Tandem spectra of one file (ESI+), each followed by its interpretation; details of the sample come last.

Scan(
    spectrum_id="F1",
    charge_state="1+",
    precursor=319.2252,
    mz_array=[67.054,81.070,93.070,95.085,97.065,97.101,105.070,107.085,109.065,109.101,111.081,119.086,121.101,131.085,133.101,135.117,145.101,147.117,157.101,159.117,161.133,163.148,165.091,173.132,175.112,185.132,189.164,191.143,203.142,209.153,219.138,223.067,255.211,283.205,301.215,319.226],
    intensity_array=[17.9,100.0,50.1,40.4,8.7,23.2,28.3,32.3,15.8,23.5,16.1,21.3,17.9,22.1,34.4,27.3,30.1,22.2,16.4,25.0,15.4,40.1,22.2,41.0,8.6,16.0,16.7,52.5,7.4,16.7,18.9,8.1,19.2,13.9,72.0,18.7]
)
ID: Ion formula C20H31O3+; adduct and structure open. (p = 0.99). RT 6.3 min.
Peak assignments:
- m/z 67.054 C5H7+
- m/z 81.070 C6H9+
- m/z 93.070 C7H9+
- m/z 95.085 C7H11+
- m/z 97.065 C6H9O+
- m/z 97.101 C7H13+
- m/z 105.070 C8H9+
- m/z 107.085 C8H11+
- m/z 109.065 C7H9O+
- m/z 109.101 C8H13+
- m/z 111.081 C7H11O+
- m/z 119.086 C9H11+
- m/z 121.101 C9H13+
- m/z 131.085 C10H11+
- m/z 133.101 C10H13+
- m/z 135.117 C10H15+
- m/z 145.101 C11H13+
- m/z 147.117 C11H15+
- m/z 157.101 C12H13+
- m/z 159.117 C12H15+
- m/z 161.133 C12H17+
- m/z 163.148 C12H19+
- m/z 165.091 C10H13O2+
- m/z 173.132 C13H17+
- m/z 175.112 C12H15O+
- m/z 185.132 C14H17+
- m/z 189.164 C14H21+
- m/z 191.143 C13H19O+
- m/z 203.142 C14H19O+
- m/z 209.153 C13H21O2+
- m/z 219.138 C14H19O2+
- m/z 255.211 C19H27+ (loss of CH2O2 + H2O)
- m/z 283.205 C20H27O+ (loss of 2 H2O)
- m/z 301.215 C20H29O2+ (loss of H2O)
- m/z 319.226 C20H31O3+ (precursor)

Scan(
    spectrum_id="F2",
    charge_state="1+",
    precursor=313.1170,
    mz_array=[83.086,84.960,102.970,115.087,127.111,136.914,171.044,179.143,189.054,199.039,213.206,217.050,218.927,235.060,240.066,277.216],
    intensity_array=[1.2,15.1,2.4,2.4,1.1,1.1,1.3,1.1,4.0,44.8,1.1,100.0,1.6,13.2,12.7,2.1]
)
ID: Best formula C17H16N2O4 as [M+H]+; not identified further. RT 6.3 min.
Peak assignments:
- m/z 189.054 C11H9O3+
- m/z 199.039 C12H7O3+
- m/z 217.050 C12H9O4+ (loss of C5H8N2)
- m/z 240.066 C14H10NO3+ (loss of C3H7NO)

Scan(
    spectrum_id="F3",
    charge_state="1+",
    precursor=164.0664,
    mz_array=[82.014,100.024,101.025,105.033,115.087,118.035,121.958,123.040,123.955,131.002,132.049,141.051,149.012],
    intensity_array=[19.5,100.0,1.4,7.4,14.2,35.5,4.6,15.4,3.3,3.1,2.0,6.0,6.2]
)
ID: No annotation. RT 6.3 min.

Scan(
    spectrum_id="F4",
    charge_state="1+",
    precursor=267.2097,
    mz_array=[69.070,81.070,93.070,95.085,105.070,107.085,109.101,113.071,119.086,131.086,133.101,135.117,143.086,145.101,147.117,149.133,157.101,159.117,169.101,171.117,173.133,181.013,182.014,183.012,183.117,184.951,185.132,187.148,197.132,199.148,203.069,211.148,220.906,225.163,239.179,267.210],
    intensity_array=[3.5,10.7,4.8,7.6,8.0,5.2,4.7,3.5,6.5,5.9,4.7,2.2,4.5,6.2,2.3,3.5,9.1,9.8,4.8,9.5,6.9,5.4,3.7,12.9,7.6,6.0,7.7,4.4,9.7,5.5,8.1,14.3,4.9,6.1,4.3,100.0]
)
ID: Ion formula C20H27+; adduct and structure open. (p = 0.96). RT 6.3 min.
Peak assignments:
- m/z 69.070 C5H9+
- m/z 81.070 C6H9+
- m/z 93.070 C7H9+
- m/z 95.085 C7H11+
- m/z 105.070 C8H9+
- m/z 107.085 C8H11+
- m/z 109.101 C8H13+
- m/z 119.086 C9H11+
- m/z 131.086 C10H11+
- m/z 133.101 C10H13+
- m/z 135.117 C10H15+
- m/z 143.086 C11H11+
- m/z 145.101 C11H13+
- m/z 147.117 C11H15+
- m/z 149.133 C11H17+
- m/z 157.101 C12H13+
- m/z 159.117 C12H15+
- m/z 169.101 C13H13+ (loss of C7H14)
- m/z 171.117 C13H15+ (loss of C7H12)
- m/z 173.133 C13H17+ (loss of C7H10)
- m/z 183.117 C14H15+ (loss of C6H12)
- m/z 185.132 C14H17+ (loss of C6H10)
- m/z 187.148 C14H19+ (loss of C6H8)
- m/z 197.132 C15H17+ (loss of C5H10)
- m/z 199.148 C15H19+ (loss of C5H8)
- m/z 211.148 C16H19+ (loss of C4H8)
- m/z 225.163 C17H21+ (loss of C3H6)
- m/z 239.179 C18H23+ (loss of C2H4)
- m/z 267.210 C20H27+ (precursor)

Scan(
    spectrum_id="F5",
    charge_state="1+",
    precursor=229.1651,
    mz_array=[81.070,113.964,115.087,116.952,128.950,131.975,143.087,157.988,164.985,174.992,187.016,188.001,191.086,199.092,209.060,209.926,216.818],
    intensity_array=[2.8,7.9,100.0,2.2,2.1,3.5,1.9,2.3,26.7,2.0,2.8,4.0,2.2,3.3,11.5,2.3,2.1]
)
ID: Ion formula C10H21N4O2+; adduct and structure open. (p = 0.99). RT 6.3 min.
Peak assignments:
- m/z 115.087 C5H11N2O+

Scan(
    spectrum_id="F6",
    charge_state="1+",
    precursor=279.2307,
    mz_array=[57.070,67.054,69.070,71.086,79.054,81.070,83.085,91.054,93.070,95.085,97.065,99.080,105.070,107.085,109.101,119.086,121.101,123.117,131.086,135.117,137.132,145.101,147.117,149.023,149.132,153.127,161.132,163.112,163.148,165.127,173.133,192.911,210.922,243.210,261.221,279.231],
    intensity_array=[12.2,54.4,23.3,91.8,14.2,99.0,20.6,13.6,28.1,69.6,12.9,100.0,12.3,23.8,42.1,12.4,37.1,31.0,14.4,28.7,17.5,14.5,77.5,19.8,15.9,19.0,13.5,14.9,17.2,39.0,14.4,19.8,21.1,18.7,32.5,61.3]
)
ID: Ion formula C18H31O2+; adduct and structure open. (p = 1.00). RT 6.3 min.
Peak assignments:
- m/z 57.070 C4H9+
- m/z 67.054 C5H7+
- m/z 69.070 C5H9+
- m/z 71.086 C5H11+
- m/z 79.054 C6H7+
- m/z 81.070 C6H9+
- m/z 83.085 C6H11+
- m/z 91.054 C7H7+
- m/z 93.070 C7H9+
- m/z 95.085 C7H11+
- m/z 97.065 C6H9O+
- m/z 99.080 C6H11O+
- m/z 105.070 C8H9+
- m/z 107.085 C8H11+
- m/z 109.101 C8H13+
- m/z 119.086 C9H11+
- m/z 121.101 C9H13+
- m/z 123.117 C9H15+
- m/z 131.086 C10H11+
- m/z 135.117 C10H15+
- m/z 137.132 C10H17+
- m/z 145.101 C11H13+
- m/z 147.117 C11H15+
- m/z 149.132 C11H17+
- m/z 153.127 C10H17O+
- m/z 161.132 C12H17+
- m/z 163.112 C11H15O+
- m/z 163.148 C12H19+
- m/z 165.127 C11H17O+
- m/z 261.221 C18H29O+ (loss of H2O)
- m/z 279.231 C18H31O2+ (precursor)

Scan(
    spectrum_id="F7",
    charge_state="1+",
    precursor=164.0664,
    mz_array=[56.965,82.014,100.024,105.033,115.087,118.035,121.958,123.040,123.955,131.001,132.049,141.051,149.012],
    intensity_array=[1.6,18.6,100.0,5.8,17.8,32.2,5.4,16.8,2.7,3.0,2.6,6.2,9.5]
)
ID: No confident match or formula. RT 6.4 min.

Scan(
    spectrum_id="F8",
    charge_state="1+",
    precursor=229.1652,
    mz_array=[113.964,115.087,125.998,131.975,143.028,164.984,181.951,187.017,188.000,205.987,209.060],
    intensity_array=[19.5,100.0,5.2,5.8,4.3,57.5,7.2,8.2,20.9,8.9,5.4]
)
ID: Ion formula C10H21N4O2+; adduct and structure open. (p = 0.99). RT 6.4 min.
Peak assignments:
- m/z 115.087 C5H11N2O+

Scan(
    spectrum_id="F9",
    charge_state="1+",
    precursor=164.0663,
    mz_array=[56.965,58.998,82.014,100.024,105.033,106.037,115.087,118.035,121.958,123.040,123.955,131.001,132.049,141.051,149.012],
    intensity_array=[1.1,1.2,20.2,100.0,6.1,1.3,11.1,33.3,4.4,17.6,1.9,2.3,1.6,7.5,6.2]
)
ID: No confident match or formula. RT 6.5 min.

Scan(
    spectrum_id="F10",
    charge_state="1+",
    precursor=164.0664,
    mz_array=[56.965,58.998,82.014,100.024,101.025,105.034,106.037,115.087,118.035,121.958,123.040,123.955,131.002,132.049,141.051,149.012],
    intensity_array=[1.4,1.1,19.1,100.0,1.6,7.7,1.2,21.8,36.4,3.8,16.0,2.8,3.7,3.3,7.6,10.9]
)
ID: No confident match or formula. RT 6.6 min.

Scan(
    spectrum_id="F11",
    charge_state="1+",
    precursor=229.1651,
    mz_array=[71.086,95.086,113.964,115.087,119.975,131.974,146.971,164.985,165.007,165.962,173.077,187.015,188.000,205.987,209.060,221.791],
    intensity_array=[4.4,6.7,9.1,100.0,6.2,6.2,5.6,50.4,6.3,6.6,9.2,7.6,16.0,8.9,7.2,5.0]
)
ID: Ion formula C10H21N4O2+; adduct and structure open. (p = 0.99). RT 6.6 min.
Peak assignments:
- m/z 71.086 C5H11+
- m/z 95.086 C7H11+
- m/z 115.087 C5H11N2O+

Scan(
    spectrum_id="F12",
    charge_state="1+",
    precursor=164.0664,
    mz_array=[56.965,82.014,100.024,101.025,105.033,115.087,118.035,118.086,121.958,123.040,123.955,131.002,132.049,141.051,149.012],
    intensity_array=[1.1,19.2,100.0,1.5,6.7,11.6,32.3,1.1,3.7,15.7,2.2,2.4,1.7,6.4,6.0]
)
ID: Unassigned. RT 6.7 min.

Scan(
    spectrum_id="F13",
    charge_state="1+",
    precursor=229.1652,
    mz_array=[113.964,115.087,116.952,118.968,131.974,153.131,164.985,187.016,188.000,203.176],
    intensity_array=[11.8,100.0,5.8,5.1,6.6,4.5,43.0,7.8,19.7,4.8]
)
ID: Ion formula C10H21N4O2+; adduct and structure open. (p = 0.99). RT 6.7 min.
Peak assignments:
- m/z 115.087 C5H11N2O+

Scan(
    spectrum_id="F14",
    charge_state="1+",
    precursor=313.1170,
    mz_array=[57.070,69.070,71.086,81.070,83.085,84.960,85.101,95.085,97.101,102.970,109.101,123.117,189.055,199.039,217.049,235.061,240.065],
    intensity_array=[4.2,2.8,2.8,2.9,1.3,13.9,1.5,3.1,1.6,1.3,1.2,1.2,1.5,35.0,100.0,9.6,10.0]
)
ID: Formula C17H16N2O4 ([M+H]+), rings plus double bonds: 11. No structure assigned. RT 6.8 min.
Peak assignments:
- m/z 57.070 C4H9+
- m/z 199.039 C12H7O3+
- m/z 217.049 C12H9O4+ (loss of C5H8N2)
- m/z 240.065 C14H10NO3+ (loss of C3H7NO)

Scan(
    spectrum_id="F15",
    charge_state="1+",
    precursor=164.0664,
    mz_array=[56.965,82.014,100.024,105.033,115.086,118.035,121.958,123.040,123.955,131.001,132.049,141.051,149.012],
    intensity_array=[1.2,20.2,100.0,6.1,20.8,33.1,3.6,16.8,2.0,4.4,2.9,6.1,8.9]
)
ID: Unassigned. RT 6.8 min.

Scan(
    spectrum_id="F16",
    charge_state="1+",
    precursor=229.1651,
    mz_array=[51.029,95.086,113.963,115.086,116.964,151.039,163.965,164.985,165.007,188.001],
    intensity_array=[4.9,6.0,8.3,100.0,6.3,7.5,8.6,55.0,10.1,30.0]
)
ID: Ion formula C10H21N4O2+; adduct and structure open. (p = 0.99). RT 6.8 min.
Peak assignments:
- m/z 95.086 C7H11+
- m/z 115.086 C5H11N2O+

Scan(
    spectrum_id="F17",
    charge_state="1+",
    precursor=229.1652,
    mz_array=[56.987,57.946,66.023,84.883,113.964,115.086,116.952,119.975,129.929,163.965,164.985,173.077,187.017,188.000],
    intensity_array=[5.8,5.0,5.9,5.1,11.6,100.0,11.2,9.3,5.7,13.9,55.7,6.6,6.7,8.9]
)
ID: Ion formula C10H21N4O2+; adduct and structure open. (p = 0.99). RT 6.9 min.
Peak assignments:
- m/z 115.086 C5H11N2O+

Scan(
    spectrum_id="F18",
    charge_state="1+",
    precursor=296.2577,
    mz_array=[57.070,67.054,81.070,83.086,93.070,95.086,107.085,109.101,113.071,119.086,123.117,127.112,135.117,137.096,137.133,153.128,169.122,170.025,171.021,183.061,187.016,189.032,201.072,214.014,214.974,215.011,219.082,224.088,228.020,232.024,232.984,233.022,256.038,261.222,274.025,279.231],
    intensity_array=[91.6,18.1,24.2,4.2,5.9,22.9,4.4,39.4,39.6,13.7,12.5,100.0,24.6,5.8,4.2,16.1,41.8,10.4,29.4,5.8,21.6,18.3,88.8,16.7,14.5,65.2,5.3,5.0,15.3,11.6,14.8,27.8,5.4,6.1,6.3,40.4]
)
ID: Ion formula C18H34NO2+; adduct and structure open. (p = 0.99). RT 6.9 min.
Peak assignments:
- m/z 57.070 C4H9+
- m/z 67.054 C5H7+
- m/z 81.070 C6H9+
- m/z 83.086 C6H11+
- m/z 93.070 C7H9+
- m/z 95.086 C7H11+
- m/z 107.085 C8H11+
- m/z 109.101 C8H13+
- m/z 119.086 C9H11+
- m/z 123.117 C9H15+
- m/z 127.112 C8H15O+
- m/z 135.117 C10H15+
- m/z 137.096 C9H13O+
- m/z 137.133 C10H17+
- m/z 153.128 C10H17O+
- m/z 169.122 C10H17O2+
- m/z 261.222 C18H29O+ (loss of H2O + NH3)
- m/z 279.231 C18H31O2+ (loss of NH3)

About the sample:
Organism or sample type: Ursus arctos
Mass spectrometer: Q Exactive
Study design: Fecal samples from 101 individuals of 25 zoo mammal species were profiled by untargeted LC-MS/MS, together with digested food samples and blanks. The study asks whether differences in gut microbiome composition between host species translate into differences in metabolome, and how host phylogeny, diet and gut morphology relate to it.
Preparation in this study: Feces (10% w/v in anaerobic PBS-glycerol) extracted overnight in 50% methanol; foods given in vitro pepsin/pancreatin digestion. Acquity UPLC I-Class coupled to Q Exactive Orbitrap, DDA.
Material: feces
Method: LC-MS/MS, Q Exactive, DDA
Extract: 50% methanol
Project: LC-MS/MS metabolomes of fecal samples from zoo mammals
